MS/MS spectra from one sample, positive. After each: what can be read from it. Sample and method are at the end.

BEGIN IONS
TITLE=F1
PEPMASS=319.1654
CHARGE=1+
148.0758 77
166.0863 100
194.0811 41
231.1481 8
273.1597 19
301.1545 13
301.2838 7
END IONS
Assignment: C17H23N2O4+; most likely C17H22N2O4 as [M+H]+. No structure assigned. Eluted at 210 s.
Annotated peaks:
- 148.0758: C9H10NO+
- 166.0863: C9H12NO2+
- 194.0811: C10H12NO3+
- 273.1597: C16H21N2O2+ (loss of CH2O2)
- 301.1545: C17H21N2O3+ (loss of H2O)

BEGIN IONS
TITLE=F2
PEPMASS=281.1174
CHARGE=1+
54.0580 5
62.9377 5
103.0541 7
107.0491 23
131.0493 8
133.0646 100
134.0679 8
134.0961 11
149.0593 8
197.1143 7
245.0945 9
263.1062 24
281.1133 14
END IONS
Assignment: Ion formula C18H17O3+; adduct and structure open. Likely class: Furanoid lignans. Eluted at 211 s.
Annotated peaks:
- 103.0541: C8H7+
- 107.0491: C7H7O+
- 131.0493: C9H7O+
- 133.0646: C9H9O+
- 149.0593: C9H9O2+
- 263.1062: C18H15O2+ (loss of H2O)

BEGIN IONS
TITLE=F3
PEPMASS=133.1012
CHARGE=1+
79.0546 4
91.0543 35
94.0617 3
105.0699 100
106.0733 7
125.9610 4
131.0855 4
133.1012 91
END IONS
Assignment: Ion formula C10H13+; adduct and structure open. Eluted at 211 s.
Annotated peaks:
- 79.0546: C6H7+ (loss of C4H6)
- 91.0543: C7H7+ (loss of C3H6)
- 105.0699: C8H9+ (loss of C2H4)
- 133.1012: C10H13+ (precursor)

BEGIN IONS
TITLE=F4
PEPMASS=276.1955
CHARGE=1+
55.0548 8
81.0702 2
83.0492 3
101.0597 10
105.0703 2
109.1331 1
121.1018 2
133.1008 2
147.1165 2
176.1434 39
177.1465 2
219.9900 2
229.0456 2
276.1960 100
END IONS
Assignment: Ion formula C17H26NO2+; adduct and structure open. Eluted at 212 s.
Annotated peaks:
- 55.0548: C4H7+
- 81.0702: C6H9+
- 83.0492: C5H7O+
- 101.0597: C5H9O2+
- 105.0703: C8H9+
- 121.1018: C9H13+
- 133.1008: C10H13+
- 176.1434: C12H18N+
- 276.1960: C17H26NO2+ (precursor)

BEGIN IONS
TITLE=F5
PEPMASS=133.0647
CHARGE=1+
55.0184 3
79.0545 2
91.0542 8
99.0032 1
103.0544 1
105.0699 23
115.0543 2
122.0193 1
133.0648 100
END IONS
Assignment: Ion formula C9H9O+; adduct and structure open. Eluted at 214 s.
Annotated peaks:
- 55.0184: C3H3O+ (loss of C6H6)
- 79.0545: C6H7+ (loss of C3H2O)
- 91.0542: C7H7+ (loss of C2H2O)
- 103.0544: C8H7+ (loss of CH2O)
- 105.0699: C8H9+ (loss of CO)
- 115.0543: C9H7+ (loss of H2O)
- 133.0648: C9H9O+ (precursor)

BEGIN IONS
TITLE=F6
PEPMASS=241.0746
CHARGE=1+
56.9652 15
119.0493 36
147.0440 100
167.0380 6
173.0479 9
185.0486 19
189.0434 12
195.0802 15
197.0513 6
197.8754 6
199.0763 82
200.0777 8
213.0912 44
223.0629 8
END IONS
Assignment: Unassigned. Eluted at 215 s.

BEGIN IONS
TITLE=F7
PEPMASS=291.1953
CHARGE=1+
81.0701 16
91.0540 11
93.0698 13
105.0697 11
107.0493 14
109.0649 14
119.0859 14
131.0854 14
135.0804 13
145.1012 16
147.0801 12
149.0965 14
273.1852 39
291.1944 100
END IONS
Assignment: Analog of 8-[3-oxo-2-[(E)-pent-2-enyl]cyclopenten-1-yl]octanoic acid (CCC=CCC1=C(CCCCCCCC(=O)O)CCC1=O); mass difference -2.0157, -H2. Formula C18H26O3, [M+H]+. Reads as two fewer hydrogens (one more ring or double bond). Treat the relationship as a lead only. Eluted at 218 s.
Annotated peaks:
- 81.0701: C6H9+
- 91.0540: C7H7+
- 93.0698: C7H9+
- 105.0697: C8H9+
- 107.0493: C7H7O+
- 109.0649: C7H9O+
- 119.0859: C9H11+
- 131.0854: C10H11+
- 135.0804: C9H11O+
- 145.1012: C11H13+
- 147.0801: C10H11O+
- 149.0965: C10H13O+
- 273.1852: C18H25O2+ (loss of H2O)
- 291.1944: C18H27O3+ (precursor)

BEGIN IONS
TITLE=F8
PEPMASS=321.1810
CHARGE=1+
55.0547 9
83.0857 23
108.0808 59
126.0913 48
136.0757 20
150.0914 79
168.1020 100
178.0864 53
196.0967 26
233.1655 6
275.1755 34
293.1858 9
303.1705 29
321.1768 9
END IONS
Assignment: C17H25N2O4+; most likely C17H24N2O4 as [M+H]+. No structure assigned. Eluted at 219 s.
Annotated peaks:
- 55.0547: C4H7+
- 83.0857: C6H11+
- 108.0808: C7H10N+
- 126.0913: C7H12NO+
- 136.0757: C8H10NO+
- 150.0914: C9H12NO+
- 168.1020: C9H14NO2+
- 178.0864: C10H12NO2+
- 196.0967: C10H14NO3+
- 233.1655: C14H21N2O+ (loss of C3H4O3)
- 275.1755: C16H23N2O2+ (loss of CH2O2)
- 293.1858: C16H25N2O3+ (loss of CO)
- 303.1705: C17H23N2O3+ (loss of H2O)

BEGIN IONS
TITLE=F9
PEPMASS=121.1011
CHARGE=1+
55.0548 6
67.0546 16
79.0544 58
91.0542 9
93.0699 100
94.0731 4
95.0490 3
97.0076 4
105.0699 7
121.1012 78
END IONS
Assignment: Ion formula C9H13+; adduct and structure open. Possibly formed in the source. Eluted at 220 s.
Annotated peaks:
- 55.0548: C4H7+ (loss of C5H6)
- 67.0546: C5H7+ (loss of C4H6)
- 79.0544: C6H7+ (loss of C3H6)
- 91.0542: C7H7+ (loss of C2H6)
- 93.0699: C7H9+ (loss of C2H4)
- 105.0699: C8H9+ (loss of CH4)
- 121.1012: C9H13+ (precursor)

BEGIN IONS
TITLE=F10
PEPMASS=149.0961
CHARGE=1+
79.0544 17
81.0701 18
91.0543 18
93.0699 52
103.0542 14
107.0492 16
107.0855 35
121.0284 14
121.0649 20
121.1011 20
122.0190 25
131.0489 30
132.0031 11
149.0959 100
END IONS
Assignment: Ion formula C10H13O+; adduct and structure open. Eluted at 224 s.
Annotated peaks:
- 79.0544: C6H7+ (loss of C4H6O)
- 81.0701: C6H9+ (loss of C4H4O)
- 91.0543: C7H7+ (loss of C3H6O)
- 93.0699: C7H9+ (loss of C3H4O)
- 103.0542: C8H7+ (loss of C2H6O)
- 107.0492: C7H7O+ (loss of C3H6)
- 107.0855: C8H11+ (loss of C2H2O)
- 121.0649: C8H9O+ (loss of C2H4)
- 121.1011: C9H13+ (loss of CO)
- 149.0959: C10H13O+ (precursor)

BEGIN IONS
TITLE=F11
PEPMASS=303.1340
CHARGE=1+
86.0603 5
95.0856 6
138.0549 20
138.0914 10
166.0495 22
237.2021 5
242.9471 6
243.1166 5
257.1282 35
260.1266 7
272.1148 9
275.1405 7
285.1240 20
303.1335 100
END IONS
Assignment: C16H19N2O4+; most likely C16H18N2O4 as [M+H]+. No structure assigned. Eluted at 225 s.
Annotated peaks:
- 86.0603: C4H8NO+
- 95.0856: C7H11+
- 138.0549: C7H8NO2+
- 138.0914: C8H12NO+
- 166.0495: C8H8NO3+
- 257.1282: C15H17N2O2+ (loss of CH2O2)
- 272.1148: C15H16N2O3+•
- 285.1240: C16H17N2O3+ (loss of H2O)
- 303.1335: C16H19N2O4+ (precursor)

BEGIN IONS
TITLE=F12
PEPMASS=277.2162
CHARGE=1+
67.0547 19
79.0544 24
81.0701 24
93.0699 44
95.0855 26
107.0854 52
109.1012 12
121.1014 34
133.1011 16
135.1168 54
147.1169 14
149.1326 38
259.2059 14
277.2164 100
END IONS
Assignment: Ion formula C18H29O2+; adduct and structure open. Eluted at 225 s.
Annotated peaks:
- 67.0547: C5H7+
- 79.0544: C6H7+
- 81.0701: C6H9+
- 93.0699: C7H9+
- 95.0855: C7H11+
- 107.0854: C8H11+
- 109.1012: C8H13+
- 121.1014: C9H13+
- 133.1011: C10H13+
- 135.1168: C10H15+
- 147.1169: C11H15+
- 149.1326: C11H17+
- 259.2059: C18H27O+ (loss of H2O)
- 277.2164: C18H29O2+ (precursor)

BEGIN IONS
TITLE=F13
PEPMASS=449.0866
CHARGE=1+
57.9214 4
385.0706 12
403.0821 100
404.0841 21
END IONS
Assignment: C24H17O9+; most likely C24H16O9 as [M+H]+. No structure assigned. Eluted at 227 s.
Possible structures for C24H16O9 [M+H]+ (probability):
- CC(C(=O)O)c1c(O)cc2c(c1C(=O)O)C1(OC(=O)c3ccccc31)c1ccc(O)cc1O2 (4%)
- 11-O-Demethyl-6-deoxypradinone I, Cc1cc2c(c(O)c1C(=O)O)-c1c(cc3c(c1O)C(=O)c1cc(O)cc(O)c1C3=O)CC2O (4%)
- CC(C(=O)O)c1ccc2c(c1C(=O)O)C(=O)OC21c2ccc(O)cc2Oc2cc(O)ccc21 (4%)
- none of these (88%)
Annotated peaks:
- 385.0706: C23H13O6+ (loss of CH2O2 + H2O)
- 403.0821: C23H15O7+ (loss of CH2O2)

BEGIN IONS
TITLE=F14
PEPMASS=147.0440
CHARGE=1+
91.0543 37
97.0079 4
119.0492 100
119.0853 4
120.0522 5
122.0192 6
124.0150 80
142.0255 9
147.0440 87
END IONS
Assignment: Ion formula C9H7O2+; adduct and structure open. Eluted at 227 s.
Annotated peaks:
- 91.0543: C7H7+ (loss of C2O2)
- 119.0492: C8H7O+ (loss of CO)
- 147.0440: C9H7O2+ (precursor)

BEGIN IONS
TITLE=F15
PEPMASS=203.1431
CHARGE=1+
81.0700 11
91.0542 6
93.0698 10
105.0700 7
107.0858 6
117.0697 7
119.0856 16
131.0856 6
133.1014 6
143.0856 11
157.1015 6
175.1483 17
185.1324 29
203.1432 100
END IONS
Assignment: Ion formula C14H19O+; adduct and structure open. Eluted at 230 s.
Annotated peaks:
- 81.0700: C6H9+
- 91.0542: C7H7+
- 93.0698: C7H9+
- 105.0700: C8H9+ (loss of C6H10O)
- 107.0858: C8H11+ (loss of C6H8O)
- 117.0697: C9H9+ (loss of C5H10O)
- 119.0856: C9H11+ (loss of C5H8O)
- 131.0856: C10H11+ (loss of C4H8O)
- 133.1014: C10H13+ (loss of C4H6O)
- 143.0856: C11H11+ (loss of C3H8O)
- 157.1015: C12H13+ (loss of C2H6O)
- 175.1483: C13H19+ (loss of CO)
- 185.1324: C14H17+ (loss of H2O)
- 203.1432: C14H19O+ (precursor)

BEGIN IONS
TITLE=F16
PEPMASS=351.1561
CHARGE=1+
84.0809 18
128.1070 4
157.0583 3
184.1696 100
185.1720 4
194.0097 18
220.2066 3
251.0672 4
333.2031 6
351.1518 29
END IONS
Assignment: C18H27N2OS2+; most likely C18H26N2OS2 as [M+H]+. No structure assigned. Likely class: Benzothiazoles. Eluted at 231 s.
Possible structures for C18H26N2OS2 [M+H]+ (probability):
- CC1(C)CC(O)CC(C)(C)N1CCSc1nc2ccccc2s1 (in silico) (21%)
- none of these (79%)
Annotated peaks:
- 84.0809: C5H10N+
- 128.1070: C7H14NO+
- 184.1696: C11H22NO+
- 194.0097: C9H8NS2+

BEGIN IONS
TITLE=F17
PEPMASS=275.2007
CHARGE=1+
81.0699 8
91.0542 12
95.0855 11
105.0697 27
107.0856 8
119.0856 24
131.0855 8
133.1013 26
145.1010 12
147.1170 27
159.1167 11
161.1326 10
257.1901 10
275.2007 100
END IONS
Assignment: Ion formula C18H27O2+; adduct and structure open. Likely class: Fatty Acyls. Eluted at 232 s.
Annotated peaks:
- 81.0699: C6H9+
- 91.0542: C7H7+
- 95.0855: C7H11+
- 105.0697: C8H9+
- 107.0856: C8H11+
- 119.0856: C9H11+
- 131.0855: C10H11+
- 133.1013: C10H13+
- 145.1010: C11H13+
- 147.1170: C11H15+
- 159.1167: C12H15+
- 161.1326: C12H17+
- 257.1901: C18H25O+ (loss of H2O)
- 275.2007: C18H27O2+ (precursor)

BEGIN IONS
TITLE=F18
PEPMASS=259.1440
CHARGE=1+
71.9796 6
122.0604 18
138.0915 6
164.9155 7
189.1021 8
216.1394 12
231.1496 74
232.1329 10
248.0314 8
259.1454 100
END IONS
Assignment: Ion formula C15H19N2O2+; adduct and structure open. Eluted at 233 s.
Annotated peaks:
- 122.0604: C7H8NO+
- 138.0915: C8H12NO+
- 189.1021: C11H13N2O+ (loss of C4H6O)
- 231.1496: C14H19N2O+ (loss of CO)
- 232.1329: C14H18NO2+ (loss of HCN)
- 259.1454: C15H19N2O2+ (precursor)

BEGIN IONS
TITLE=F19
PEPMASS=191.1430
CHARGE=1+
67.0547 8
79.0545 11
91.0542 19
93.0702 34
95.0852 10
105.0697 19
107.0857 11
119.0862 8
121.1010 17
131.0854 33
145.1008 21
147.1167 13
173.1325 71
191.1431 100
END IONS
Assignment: Ion formula C13H19O+; adduct and structure open. Eluted at 237 s.
Annotated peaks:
- 67.0547: C5H7+
- 79.0545: C6H7+
- 91.0542: C7H7+
- 93.0702: C7H9+ (loss of C6H10O)
- 95.0852: C7H11+ (loss of C6H8O)
- 105.0697: C8H9+ (loss of C5H10O)
- 107.0857: C8H11+ (loss of C5H8O)
- 119.0862: C9H11+ (loss of C4H8O)
- 121.1010: C9H13+ (loss of C4H6O)
- 131.0854: C10H11+ (loss of C3H8O)
- 145.1008: C11H13+ (loss of C2H6O)
- 147.1167: C11H15+ (loss of C2H4O)
- 173.1325: C13H17+ (loss of H2O)
- 191.1431: C13H19O+ (precursor)

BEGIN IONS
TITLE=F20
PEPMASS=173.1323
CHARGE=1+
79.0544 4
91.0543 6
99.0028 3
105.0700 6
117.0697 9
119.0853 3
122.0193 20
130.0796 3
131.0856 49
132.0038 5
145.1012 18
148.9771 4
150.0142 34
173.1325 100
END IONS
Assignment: Ion formula C13H17+; adduct and structure open. Eluted at 238 s.
Possible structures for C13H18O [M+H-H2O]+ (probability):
- 1,4,4-trimethyl-2,3-dihydronaphthalen-1-ol, CC1(C)CCC(C)(O)c2ccccc21 (6%)
- 2-(5,6,7,8-tetrahydronaphthalen-2-yl)propan-2-ol, CC(C)(O)c1ccc2c(c1)CCCC2 (4%)
- 2-(5,6,7,8-tetrahydronaphthalen-1-yl)propan-2-ol, CC(C)(O)c1cccc2c1CCCC2 (3%)
- none of these (87%)
Annotated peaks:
- 79.0544: C6H7+ (loss of C7H10)
- 91.0543: C7H7+ (loss of C6H10)
- 105.0700: C8H9+ (loss of C5H8)
- 117.0697: C9H9+ (loss of C4H8)
- 119.0853: C9H11+ (loss of C4H6)
- 131.0856: C10H11+ (loss of C3H6)
- 145.1012: C11H13+ (loss of C2H4)
- 173.1325: C13H17+ (precursor)

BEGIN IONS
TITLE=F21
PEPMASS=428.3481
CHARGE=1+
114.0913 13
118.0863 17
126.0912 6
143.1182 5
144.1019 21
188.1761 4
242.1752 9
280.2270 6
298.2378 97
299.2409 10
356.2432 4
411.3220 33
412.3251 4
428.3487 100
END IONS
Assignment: Best ion formula, uncertain: C23H46N3O4+. Eluted at 239 s.
Possible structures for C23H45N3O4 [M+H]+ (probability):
- CC(=O)NCCCCNCCCNC(=O)CCCCCCCCCCCCC(=O)O (in silico) (18%)
- none of these (82%)
Annotated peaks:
- 114.0913: C6H12NO+
- 118.0863: C5H12NO2+
- 126.0912: C7H12NO+
- 143.1182: C7H15N2O+
- 144.1019: C7H14NO2+
- 188.1761: C9H22N3O+
- 242.1752: C13H24NO3+
- 280.2270: C17H30NO2+
- 298.2378: C17H32NO3+
- 411.3220: C23H43N2O4+ (loss of NH3)
- 428.3487: C23H46N3O4+ (precursor)

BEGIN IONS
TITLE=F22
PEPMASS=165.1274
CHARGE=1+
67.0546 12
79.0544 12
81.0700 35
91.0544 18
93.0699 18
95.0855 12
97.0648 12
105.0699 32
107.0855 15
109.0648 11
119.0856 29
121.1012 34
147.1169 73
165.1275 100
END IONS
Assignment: Ion formula C11H17O+; adduct and structure open. Likely class: Organooxygen compounds. Eluted at 240 s.
Annotated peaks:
- 67.0546: C5H7+ (loss of C6H10O)
- 79.0544: C6H7+ (loss of C5H10O)
- 81.0700: C6H9+ (loss of C5H8O)
- 91.0544: C7H7+ (loss of C4H10O)
- 93.0699: C7H9+ (loss of C4H8O)
- 95.0855: C7H11+ (loss of C4H6O)
- 97.0648: C6H9O+ (loss of C5H8)
- 105.0699: C8H9+ (loss of C3H8O)
- 107.0855: C8H11+ (loss of C3H6O)
- 109.0648: C7H9O+ (loss of C4H8)
- 119.0856: C9H11+ (loss of C2H6O)
- 121.1012: C9H13+ (loss of C2H4O)
- 147.1169: C11H15+ (loss of H2O)
- 165.1275: C11H17O+ (precursor)

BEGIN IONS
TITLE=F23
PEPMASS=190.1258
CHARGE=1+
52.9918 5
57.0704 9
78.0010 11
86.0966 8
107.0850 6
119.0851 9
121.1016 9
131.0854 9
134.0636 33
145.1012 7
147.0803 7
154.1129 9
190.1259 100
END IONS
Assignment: Ion formula C9H20NOS+; adduct and structure open. Eluted at 241 s.
Annotated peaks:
- 57.0704: C4H9+
- 78.0010: CH4NOS+
- 86.0966: C5H12N+
- 107.0850: C8H11+ (loss of CH9NOS)
- 121.1016: C9H13+ (loss of H7NOS)
- 134.0636: C5H12NOS+ (loss of C4H8)
- 190.1259: C9H20NOS+ (precursor)

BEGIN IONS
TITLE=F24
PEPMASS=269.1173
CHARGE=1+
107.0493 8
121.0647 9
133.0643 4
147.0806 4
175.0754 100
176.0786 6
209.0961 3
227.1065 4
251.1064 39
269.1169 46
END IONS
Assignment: Ion formula C17H17O3+; adduct and structure open. Eluted at 242 s.
Annotated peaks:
- 107.0493: C7H7O+
- 121.0647: C8H9O+
- 133.0643: C9H9O+
- 175.0754: C11H11O2+ (loss of C6H6O)
- 227.1065: C15H15O2+ (loss of C2H2O)
- 251.1064: C17H15O2+ (loss of H2O)
- 269.1169: C17H17O3+ (precursor)

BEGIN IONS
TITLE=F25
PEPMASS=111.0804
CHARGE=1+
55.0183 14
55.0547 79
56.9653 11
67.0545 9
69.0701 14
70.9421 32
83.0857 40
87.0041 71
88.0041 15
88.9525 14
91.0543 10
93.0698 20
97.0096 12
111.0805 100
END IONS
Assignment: Ion formula C7H11O+; adduct and structure open. Eluted at 243 s.
Annotated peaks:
- 55.0183: C3H3O+ (loss of C4H8)
- 55.0547: C4H7+ (loss of C3H4O)
- 67.0545: C5H7+ (loss of C2H4O)
- 69.0701: C5H9+ (loss of C2H2O)
- 83.0857: C6H11+ (loss of CO)
- 93.0698: C7H9+ (loss of H2O)
- 111.0805: C7H11O+ (precursor)

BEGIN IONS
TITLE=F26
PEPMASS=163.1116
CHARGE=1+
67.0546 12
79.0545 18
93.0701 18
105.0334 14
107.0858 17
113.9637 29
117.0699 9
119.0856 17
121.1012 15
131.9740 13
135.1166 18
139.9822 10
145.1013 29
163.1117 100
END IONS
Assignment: Ion formula C11H15O+; adduct and structure open. Eluted at 247 s.
Annotated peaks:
- 67.0546: C5H7+ (loss of C6H8O)
- 79.0545: C6H7+ (loss of C5H8O)
- 93.0701: C7H9+ (loss of C4H6O)
- 105.0334: C7H5O+ (loss of C4H10)
- 107.0858: C8H11+ (loss of C3H4O)
- 117.0699: C9H9+ (loss of C2H6O)
- 119.0856: C9H11+ (loss of C2H4O)
- 121.1012: C9H13+ (loss of C2H2O)
- 135.1166: C10H15+ (loss of CO)
- 145.1013: C11H13+ (loss of H2O)
- 163.1117: C11H15O+ (precursor)

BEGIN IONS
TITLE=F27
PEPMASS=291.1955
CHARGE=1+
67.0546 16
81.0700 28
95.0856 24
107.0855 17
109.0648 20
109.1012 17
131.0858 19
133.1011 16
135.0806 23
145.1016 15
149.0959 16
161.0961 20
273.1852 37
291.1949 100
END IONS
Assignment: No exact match. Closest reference: FA 18:3;O2 ([M+H-H2O]+ 293.2111), shifted by -2.0157 (-H2). Ion formula C18H27O3+. Treat the relationship as a lead only. Eluted at 249 s.
Annotated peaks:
- 67.0546: C5H7+
- 81.0700: C6H9+
- 95.0856: C7H11+
- 107.0855: C8H11+
- 109.0648: C7H9O+
- 109.1012: C8H13+
- 131.0858: C10H11+
- 133.1011: C10H13+
- 135.0806: C9H11O+
- 145.1016: C11H13+
- 149.0959: C10H13O+
- 161.0961: C11H13O+
- 273.1852: C18H25O2+ (loss of H2O)
- 291.1949: C18H27O3+ (precursor)

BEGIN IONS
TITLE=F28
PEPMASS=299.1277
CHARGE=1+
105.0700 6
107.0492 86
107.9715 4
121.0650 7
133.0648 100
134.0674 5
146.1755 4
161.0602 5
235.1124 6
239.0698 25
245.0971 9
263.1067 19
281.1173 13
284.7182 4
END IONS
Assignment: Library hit: Enterolactone; C18H18O4; [M+H]+; O=C1OCC(Cc2cccc(O)c2)C1Cc1cccc(O)c1. A positional isomer or stereoisomer could give the same spectrum. Class: Furanoid lignans. Eluted at 253 s.
Annotated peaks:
- 105.0700: C8H9+
- 107.0492: C7H7O+
- 121.0650: C8H9O+
- 133.0648: C9H9O+
- 161.0602: C10H9O2+
- 235.1124: C17H15O+ (loss of CH2O2 + H2O)
- 245.0971: C18H13O+ (loss of 3 H2O)
- 263.1067: C18H15O2+ (loss of 2 H2O)
- 281.1173: C18H17O3+ (loss of H2O)

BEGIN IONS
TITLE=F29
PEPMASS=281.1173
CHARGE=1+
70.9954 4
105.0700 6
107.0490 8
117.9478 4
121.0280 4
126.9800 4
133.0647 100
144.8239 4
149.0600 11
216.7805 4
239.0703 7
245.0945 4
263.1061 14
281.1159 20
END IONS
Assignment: Ion formula C18H17O3+; adduct and structure open. Likely class: Furanoid lignans. Eluted at 253 s.
Possible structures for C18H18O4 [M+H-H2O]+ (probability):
- Enterolactone, O=C1OCC(Cc2cccc(O)c2)C1Cc1cccc(O)c1 (30%)
- none of these (70%)
Annotated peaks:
- 105.0700: C8H9+
- 107.0490: C7H7O+
- 133.0647: C9H9O+
- 149.0600: C9H9O2+
- 239.0703: C15H11O3+ (loss of C3H6)
- 263.1061: C18H15O2+ (loss of H2O)
- 281.1159: C18H17O3+ (precursor)

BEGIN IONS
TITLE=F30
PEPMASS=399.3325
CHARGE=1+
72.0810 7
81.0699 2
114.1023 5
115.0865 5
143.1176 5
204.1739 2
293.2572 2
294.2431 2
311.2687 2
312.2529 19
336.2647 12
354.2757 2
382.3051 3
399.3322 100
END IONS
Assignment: C21H43N4O3+; most likely C21H42N4O3 as [M+H]+. No structure assigned. Eluted at 254 s.
Annotated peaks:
- 72.0810: C4H10N+
- 81.0699: C6H9+
- 114.1023: C5H12N3+
- 115.0865: C5H11N2O+
- 143.1176: C7H15N2O+
- 204.1739: C14H22N+
- 294.2431: C18H32NO2+
- 311.2687: C18H35N2O2+ (loss of C3H8N2O)
- 312.2529: C18H34NO3+ (loss of C3H9N3)
- 336.2647: C19H34N3O2+ (loss of C2H9NO)
- 354.2757: C19H36N3O3+ (loss of C2H7N)
- 399.3322: C21H43N4O3+ (precursor)

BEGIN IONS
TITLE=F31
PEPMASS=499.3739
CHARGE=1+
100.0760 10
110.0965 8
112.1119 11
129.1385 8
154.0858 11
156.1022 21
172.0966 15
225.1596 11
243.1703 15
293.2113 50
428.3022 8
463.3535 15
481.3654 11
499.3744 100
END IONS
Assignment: Ion formula C27H51N2O6+; adduct and structure open. Likely class: Fatty Acyls. Eluted at 254 s.
Annotated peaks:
- 100.0760: C5H10NO+
- 110.0965: C7H12N+
- 112.1119: C7H14N+
- 129.1385: C7H17N2+
- 154.0858: C8H12NO2+
- 156.1022: C8H14NO2+
- 172.0966: C8H14NO3+
- 225.1596: C12H21N2O2+
- 243.1703: C12H23N2O3+
- 293.2113: C18H29O3+
- 463.3535: C27H47N2O4+ (loss of 2 H2O)
- 499.3744: C27H51N2O6+ (precursor)

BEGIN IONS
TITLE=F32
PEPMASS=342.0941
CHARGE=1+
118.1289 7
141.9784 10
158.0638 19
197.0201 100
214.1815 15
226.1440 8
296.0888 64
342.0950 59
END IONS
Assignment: C14H20N3O3S2+; most likely C14H19N3O3S2 as [M+H]+. No structure assigned. Likely class: Carboxylic acids and derivatives. Eluted at 257 s.
Possible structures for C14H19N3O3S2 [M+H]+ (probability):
- CCc1nc(C2=NC(C(=O)NC(C(=O)O)C(C)C)CS2)cs1 (in silico) (11%)
- none of these (89%)
Annotated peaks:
- 141.9784: C5H4NS2+
- 158.0638: C7H12NOS+
- 197.0201: C8H9N2S2+
- 296.0888: C13H18N3OS2+ (loss of CH2O2)
- 342.0950: C14H20N3O3S2+ (precursor)

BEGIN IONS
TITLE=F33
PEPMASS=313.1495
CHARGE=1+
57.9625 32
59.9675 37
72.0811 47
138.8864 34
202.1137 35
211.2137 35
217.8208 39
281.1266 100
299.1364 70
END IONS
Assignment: No confident match or formula. Eluted at 258 s.

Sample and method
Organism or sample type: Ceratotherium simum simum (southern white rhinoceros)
Instrument: Q Exactive
Health: healthy
Latitude and longitude as deposited: 32.88 N, 117.23 W
Method: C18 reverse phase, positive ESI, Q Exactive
Extract: methanol-water (1:1)
Setting: zoo
Material: feces
Sex: female
Data set: SD Zoo - Rhino fecal samples 2019
Tags: Rhino, fecal
Repository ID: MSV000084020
